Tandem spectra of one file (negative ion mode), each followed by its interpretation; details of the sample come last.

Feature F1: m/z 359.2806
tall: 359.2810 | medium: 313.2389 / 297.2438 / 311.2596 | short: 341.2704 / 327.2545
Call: C20H39O5-; most likely C20H40O5 as [M-H]-. No structure assigned. Confidence 0.99.
Ranked candidates for C20H40O5 [M-H]-: 18,19,20-trihydroxyicosanoic acid, O=C(O)CCCCCCCCCCCCCCCCC(O)C(O)CO, p=20%; O=C(O)CCCCCCCCCCCCCCCC(O)C(O)CCO (in silico), p=4%; CC(CCCC(C)CCCC(C)(O)C(O)CO)CCCC(C)C(=O)O (in silico), p=4%; not listed, p=72%

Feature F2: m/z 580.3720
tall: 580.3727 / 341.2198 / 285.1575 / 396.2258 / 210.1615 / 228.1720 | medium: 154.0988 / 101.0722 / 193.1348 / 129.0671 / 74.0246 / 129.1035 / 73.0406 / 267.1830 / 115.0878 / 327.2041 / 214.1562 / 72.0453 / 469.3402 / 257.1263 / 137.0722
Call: C29H50N5O7-; most likely C29H51N5O7 as [M-H]-. No structure assigned. Class: Peptidomimetics. Confidence 0.95.

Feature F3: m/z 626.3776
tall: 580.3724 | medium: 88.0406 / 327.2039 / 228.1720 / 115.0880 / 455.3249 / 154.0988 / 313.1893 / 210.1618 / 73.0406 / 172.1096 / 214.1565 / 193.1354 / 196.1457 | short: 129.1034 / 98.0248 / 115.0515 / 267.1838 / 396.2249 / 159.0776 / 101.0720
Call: Composition C30H52N5O9-; not identified further. Class: Peptidomimetics. Confidence 0.99.

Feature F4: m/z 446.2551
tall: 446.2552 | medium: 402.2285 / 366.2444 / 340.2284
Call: Main product ions: 402.2285 C23H32NO5-, 366.2444 C24H32NO2-, 340.2284 C22H30NO2-. C25H36NO6-; most likely C25H37NO6 as [M-H]-. No structure assigned. Confidence 0.98.

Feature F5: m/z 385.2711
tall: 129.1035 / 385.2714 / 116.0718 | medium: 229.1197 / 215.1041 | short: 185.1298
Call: Peaks explained: 229.1197 C10H17N2O4-, 129.1035 C6H13N2O-, 116.0718 C5H10NO2-. C20H37N2O5-; most likely C20H38N2O5 as [M-H]-. No structure assigned. Class: Carboxylic acids and derivatives. Confidence 0.98.
Ranked candidates for C20H38N2O5 [M-H]-: CCCCCCCCCCC(O)CC(=O)NCC(=O)NC(C(=O)O)C(C)C (in silico), p=16%; CCCCCCCCCC(O)CC(=O)NC(C)C(=O)NC(C(=O)O)C(C)C (in silico), p=5%; not listed, p=79%

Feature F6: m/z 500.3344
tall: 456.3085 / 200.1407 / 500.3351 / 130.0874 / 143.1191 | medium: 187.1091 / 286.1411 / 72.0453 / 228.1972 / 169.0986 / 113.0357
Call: C25H46N3O7-; most likely C25H47N3O7 as [M-H]-. No structure assigned. Class: Polypeptides. Confidence 0.98.

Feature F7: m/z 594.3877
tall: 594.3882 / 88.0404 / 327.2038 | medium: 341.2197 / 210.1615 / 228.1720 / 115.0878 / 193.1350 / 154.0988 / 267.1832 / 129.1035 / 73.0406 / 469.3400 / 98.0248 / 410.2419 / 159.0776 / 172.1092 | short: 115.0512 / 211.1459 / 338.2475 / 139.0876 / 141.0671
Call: C30H52N5O7-; most likely C30H53N5O7 as [M-H]-. No structure assigned. Class: Peptidomimetics. Confidence 0.98.
Ranked candidates for C30H53N5O7 [M-H]-: emericellamide D, CCCCCCC(C)C1CC(=O)NCC(=O)NC(C(C)C)C(=O)NC(CC(C)C)C(=O)NC(C)C(=O)NC(C)C(=O)O1, p=7%; CCCCCCCCC1CC(=O)NCC(=O)NC(C(C)C)C(=O)NC(CC(C)C)C(=O)NC(C)C(=O)NC(C)C(=O)O1 (in silico), p=7%; emericellamide C, CCCCCCCC1OC(=O)C(C)NC(=O)C(C)NC(=O)C(CC(C)C)NC(=O)C(C(C)C)NC(=O)CNC(=O)C1C, p=5%; not listed, p=81%

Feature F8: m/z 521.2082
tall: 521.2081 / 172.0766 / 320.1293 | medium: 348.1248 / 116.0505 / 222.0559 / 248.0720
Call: Composition C32H29N2O5-; not identified further. Confidence 0.99.

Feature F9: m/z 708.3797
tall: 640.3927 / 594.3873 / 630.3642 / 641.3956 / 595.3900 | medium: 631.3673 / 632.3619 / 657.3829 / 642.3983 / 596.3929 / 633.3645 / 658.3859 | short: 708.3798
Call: Composition C32H55N5NaO11-; not identified further. This ion alone may not settle the call. Confidence 0.92.

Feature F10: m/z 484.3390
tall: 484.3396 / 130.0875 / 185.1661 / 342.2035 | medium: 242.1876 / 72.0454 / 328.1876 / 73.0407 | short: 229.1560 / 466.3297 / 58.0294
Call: C25H46N3O6-; most likely C25H47N3O6 as [M-H]-. No structure assigned. Confidence 0.98.

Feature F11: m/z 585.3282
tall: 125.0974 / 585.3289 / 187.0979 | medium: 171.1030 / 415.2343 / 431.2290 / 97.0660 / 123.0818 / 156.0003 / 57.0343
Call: Composition C30H49O11-; not identified further. Class: Glycerolipids. Confidence 0.98.

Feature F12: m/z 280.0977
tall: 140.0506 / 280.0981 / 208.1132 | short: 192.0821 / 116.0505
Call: C17H14NO3-; most likely C17H15NO3 as [M-H]-. No structure assigned. Confidence 0.95.
Ranked candidates for C17H15NO3 [M-H]-: CC(C)=C1C(=O)OC(=O)C1=Cc1cn(C)c2ccccc12, p=8%; 3-(1,2-dimethylindol-3-yl)-4-prop-1-enylfuran-2,5-dione, CC=CC1=C(c2c(C)n(C)c3ccccc23)C(=O)OC1=O, p=5%; not listed, p=87%

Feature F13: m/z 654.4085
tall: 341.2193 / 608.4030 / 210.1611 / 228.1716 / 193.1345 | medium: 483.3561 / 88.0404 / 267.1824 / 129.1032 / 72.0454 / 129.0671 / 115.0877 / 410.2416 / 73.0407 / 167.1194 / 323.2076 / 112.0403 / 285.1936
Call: Peaks explained: 608.4030 C31H54N5O7-, 483.3561 C25H47N4O5-, 228.1716 C11H22N3O2-, 210.1611 C11H20N3O-, 193.1345 C11H17N2O-, 88.0404 C3H6NO2-. Composition C32H56N5O9-; not identified further. Class: Peptidomimetics. Confidence 1.00.

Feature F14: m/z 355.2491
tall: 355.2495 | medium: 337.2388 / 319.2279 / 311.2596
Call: C20H35O5-; most likely C20H36O5 as [M-H]-. No structure assigned. Confidence 0.98.
Ranked candidates for C20H36O5 [M-H]-: 13,14-dihydro Prostaglandin E1, CCCCCC(O)CCC1C(O)CC(=O)C1CCCCCCC(=O)O, p=30%; 13,14-dihydro-15-keto Prostaglandin F1-alpha, CCCCCC(=O)CCC1C(O)CC(O)C1CCCCCCC(=O)O, p=5%; not listed, p=65%

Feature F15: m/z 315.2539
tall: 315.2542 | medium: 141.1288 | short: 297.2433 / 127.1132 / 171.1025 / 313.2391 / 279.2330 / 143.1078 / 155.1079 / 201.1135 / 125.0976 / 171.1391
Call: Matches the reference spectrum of 9,10-Dihydroxystearic acid. Formula C18H36O4, ion [M-H]-, structure CCCCCCCCC(O)C(O)CCCCCCCC(=O)O. Shorthand FA 18:0;O2. Chain, branch and double-bond positions are not determined. Compound class: Fatty Acyls. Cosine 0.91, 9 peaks.

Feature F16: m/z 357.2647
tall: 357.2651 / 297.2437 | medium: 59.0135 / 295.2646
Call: Composition C20H37O5-; not identified further. Confidence 1.00.

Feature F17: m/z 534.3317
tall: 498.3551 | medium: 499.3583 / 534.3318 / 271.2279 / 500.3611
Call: C26H49ClN3O6-; most likely C26H49N3O6 as [M+Cl]-. No structure assigned. This ion alone may not settle the call. Confidence 0.92.

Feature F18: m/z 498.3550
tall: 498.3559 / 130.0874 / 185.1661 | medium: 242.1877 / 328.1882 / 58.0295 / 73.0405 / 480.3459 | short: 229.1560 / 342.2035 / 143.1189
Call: Composition C26H48N3O6-; not identified further. Confidence 0.99.

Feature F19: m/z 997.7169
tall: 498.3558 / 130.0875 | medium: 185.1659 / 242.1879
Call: Composition C52H97N6O12-; not identified further. This ion alone may not settle the call. Confidence 0.95.

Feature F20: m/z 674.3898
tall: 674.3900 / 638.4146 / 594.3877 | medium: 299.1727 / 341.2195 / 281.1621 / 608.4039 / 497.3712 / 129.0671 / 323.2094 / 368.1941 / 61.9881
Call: Composition C32H57ClN5O8-; not identified further. Confidence 0.99.

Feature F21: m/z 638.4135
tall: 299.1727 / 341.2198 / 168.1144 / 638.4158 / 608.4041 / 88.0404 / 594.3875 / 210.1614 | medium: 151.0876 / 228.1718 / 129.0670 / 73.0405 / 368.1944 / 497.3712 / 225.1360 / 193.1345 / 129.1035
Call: Fragment formulas: 341.2198 C16H29N4O4-, 299.1727 C13H23N4O4-, 168.1144 C8H14N3O-. C32H56N5O8-; most likely C32H57N5O8 as [M-H]-. No structure assigned. Confidence 0.91.

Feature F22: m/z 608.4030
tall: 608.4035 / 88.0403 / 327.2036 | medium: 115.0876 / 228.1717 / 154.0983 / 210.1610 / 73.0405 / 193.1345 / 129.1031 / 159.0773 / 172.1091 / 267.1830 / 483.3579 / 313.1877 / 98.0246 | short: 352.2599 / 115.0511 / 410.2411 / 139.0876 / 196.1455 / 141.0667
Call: Assigned ions: 327.2036 C15H27N4O4-, 115.0876 C5H11N2O-, 88.0403 C3H6NO2-. C31H54N5O7-; most likely C31H55N5O7 as [M-H]-. No structure assigned. Class: Peptidomimetics. Confidence 0.98.
Ranked candidates for C31H55N5O7 [M-H]-: CCCCCCCCCC1CC(O)=NCC(O)=NC(C(C)C)C(O)=NC(CC(C)C)C(O)=NC(C)C(O)=NC(C)C(=O)O1, p=6%; CCCCCCCC(C)C1CC(=O)NCC(=O)NC(C(C)C)C(=O)NC(CC(C)C)C(=O)NC(C)C(=O)NC(C)C(=O)O1 (in silico), p=4%; not listed, p=90%

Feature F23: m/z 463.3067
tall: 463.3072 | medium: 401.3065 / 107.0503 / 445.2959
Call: Fragment formulas: 445.2959 C27H41O5-, 401.3065 C26H41O3-, 107.0503 C7H7O-. C27H43O6-; most likely C27H44O6 as [M-H]-. No structure assigned. Confidence 0.99.
Ranked candidates for C27H44O6 [M-H]-: CC(CCCC(C)C1CCC2C3C(CCC12C)C1(C)CCC(O)(O)CC1=CC3(O)O)C(=O)O, p=8%; CC(C)(CCCC1CCC(CCCC2CCC(CCCC(C)(C)C(=O)O)C2=O)C1=O)C(=O)O, p=5%; CC(CCCC(C)C1CCC2C(C(=O)O)C(C3(C)CCCCC3C(=O)O)CCC12C)C(=O)O (in silico), p=3%; not listed, p=84%

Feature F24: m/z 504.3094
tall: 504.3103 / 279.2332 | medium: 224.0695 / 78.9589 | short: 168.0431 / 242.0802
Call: C25H47NO7P-; most likely C25H48NO7P as [M-H]-. No structure assigned. Class: Glycerophospholipids. Confidence 0.99.
Ranked candidates for C25H48NO7P [M-H]-: CCCCCC=CCC=CCCCCCCCC(=O)OCC(O)COP(=O)(O)OCCN(C)C (in silico), p=13%; CCCCCC=CCC=CCCCCCCCC(=O)OC(CO)COP(=O)(O)OCCN(C)C, p=13%; not listed, p=74%

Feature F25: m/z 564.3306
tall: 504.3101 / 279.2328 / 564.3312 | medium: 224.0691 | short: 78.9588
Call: LPC 18:2, C26H50NO7P, [M+HCOO]-; lysophosphatidylcholine by its class-specific fragments.
